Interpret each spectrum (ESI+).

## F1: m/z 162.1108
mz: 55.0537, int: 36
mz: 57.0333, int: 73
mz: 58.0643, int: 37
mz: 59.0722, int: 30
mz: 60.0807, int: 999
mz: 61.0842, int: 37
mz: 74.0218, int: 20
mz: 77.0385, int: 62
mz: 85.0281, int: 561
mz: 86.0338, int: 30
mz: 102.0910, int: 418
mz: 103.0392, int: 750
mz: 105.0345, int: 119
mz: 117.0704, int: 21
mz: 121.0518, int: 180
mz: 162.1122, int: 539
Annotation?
Composition C7H16NO3+; not identified further. Class: Organonitrogen compounds. It comes off at 165 s.
Peaks:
57.0333 = C3H5O+ loss of C4H11NO2
60.0807 = C3H10N+ loss of C4H6O3
77.0385 = C6H5+ loss of CH11NO3
85.0281 = C4H5O2+ loss of C3H11NO
102.0910 = C5H12NO+ loss of C2H4O2
103.0392 = C4H7O3+ loss of C3H9N
162.1122 = precursor

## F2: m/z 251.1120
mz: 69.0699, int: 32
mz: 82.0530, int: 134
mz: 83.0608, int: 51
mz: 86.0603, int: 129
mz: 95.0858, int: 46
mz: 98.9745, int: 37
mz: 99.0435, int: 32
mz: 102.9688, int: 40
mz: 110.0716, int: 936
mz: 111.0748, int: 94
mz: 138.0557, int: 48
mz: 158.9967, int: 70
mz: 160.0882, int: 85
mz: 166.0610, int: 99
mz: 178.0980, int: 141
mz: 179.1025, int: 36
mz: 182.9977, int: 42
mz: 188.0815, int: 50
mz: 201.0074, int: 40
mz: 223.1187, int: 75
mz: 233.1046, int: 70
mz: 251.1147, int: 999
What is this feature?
Composition C11H15N4O3+; not identified further. Class: Carboxylic acids and derivatives. It comes off at 173 s.
Peaks:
83.0608 = C4H7N2+ loss of C7H8N2O3
86.0603 = C4H8NO+ loss of C7H7N3O2
95.0858 = C7H11+ loss of C4H4N4O3
110.0716 = C5H8N3+ loss of C6H7NO3
138.0557 = C7H8NO2+ loss of C4H7N3O
160.0882 = C9H10N3+ loss of C2H5NO3
166.0610 = C7H8N3O2+ loss of C4H7NO
178.0980 = C9H12N3O+ loss of C2H3NO2
188.0815 = C10H10N3O+ loss of CH5NO2
223.1187 = C10H15N4O2+ loss of CO
233.1046 = C11H13N4O2+ loss of H2O
251.1147 = precursor

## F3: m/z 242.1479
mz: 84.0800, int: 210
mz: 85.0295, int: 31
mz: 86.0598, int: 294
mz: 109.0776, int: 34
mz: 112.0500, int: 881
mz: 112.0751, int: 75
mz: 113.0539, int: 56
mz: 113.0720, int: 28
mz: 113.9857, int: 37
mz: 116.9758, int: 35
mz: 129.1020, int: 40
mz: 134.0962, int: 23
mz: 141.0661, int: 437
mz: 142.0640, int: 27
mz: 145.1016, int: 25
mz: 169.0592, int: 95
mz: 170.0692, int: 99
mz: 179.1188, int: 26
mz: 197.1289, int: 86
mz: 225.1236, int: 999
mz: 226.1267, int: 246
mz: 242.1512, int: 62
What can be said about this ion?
C11H20N3O3+; most likely C11H19N3O3 as [M+H]+. No structure assigned. Class: Carboxylic acids and derivatives. It comes off at 177 s.
Structure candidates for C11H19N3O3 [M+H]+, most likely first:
NCCCCC1NC(=O)C2CC(O)CN2C1=O (in silico) 0.12
none of these 0.88
Peaks:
84.0800 = C5H10N+ loss of C6H10N2O3
86.0598 = C4H8NO+ loss of C7H12N2O2
112.0500 = C4H6N3O+ loss of C7H14O2
112.0751 = C6H10NO+ loss of C5H10N2O2
129.1020 = C6H13N2O+ loss of C5H7NO2
141.0661 = C6H9N2O2+ loss of C5H11NO
197.1289 = C10H17N2O2+ loss of CH3NO
225.1236 = C11H17N2O3+ loss of NH3
242.1512 = precursor

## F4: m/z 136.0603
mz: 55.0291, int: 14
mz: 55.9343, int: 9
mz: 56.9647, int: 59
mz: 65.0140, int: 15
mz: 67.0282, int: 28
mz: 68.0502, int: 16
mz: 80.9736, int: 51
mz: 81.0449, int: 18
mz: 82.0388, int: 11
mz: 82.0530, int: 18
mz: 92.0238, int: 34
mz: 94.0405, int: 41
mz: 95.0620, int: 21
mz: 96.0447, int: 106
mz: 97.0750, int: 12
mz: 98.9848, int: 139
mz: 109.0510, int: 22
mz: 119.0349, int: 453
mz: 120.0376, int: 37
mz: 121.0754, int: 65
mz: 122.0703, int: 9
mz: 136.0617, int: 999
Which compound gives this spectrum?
Composition C5H6N5+; not identified further. Class: Imidazopyrimidines. It comes off at 183 s.
Peaks:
67.0282 = C3H3N2+ loss of C2H3N3
92.0238 = C4H2N3+ loss of CH4N2
94.0405 = C4H4N3+ loss of CH2N2
109.0510 = C4H5N4+ loss of HCN
119.0349 = C5H3N4+ loss of NH3
136.0617 = precursor

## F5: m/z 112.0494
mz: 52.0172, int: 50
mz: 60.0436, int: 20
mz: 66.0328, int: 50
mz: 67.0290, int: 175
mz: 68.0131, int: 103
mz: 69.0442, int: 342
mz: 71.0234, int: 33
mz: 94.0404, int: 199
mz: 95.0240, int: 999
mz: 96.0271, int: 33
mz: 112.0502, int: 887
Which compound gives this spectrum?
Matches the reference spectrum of Cytosine. Formula C4H5N3O, ion [M+H]+, structure N=c1ccnc(O)[nH]1. Belongs to Organoheterocyclic compounds > Diazines. It comes off at 185 s.
Peaks:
67.0290 = C3H3N2+ loss of CH3NO
68.0131 = C3H2NO+ loss of CH4N2
69.0442 = C3H5N2+ loss of HNCO
71.0234 = C2H3N2O+ loss of C2H3N
94.0404 = C4H4N3+ loss of H2O
95.0240 = C4H3N2O+ loss of NH3
112.0502 = precursor

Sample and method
Species: Streptomyces sp.
Material: culture broth
Strain: CBMAI 2043
Study: Endophytic Streptomyces sp. CBMAI 2043
Accession: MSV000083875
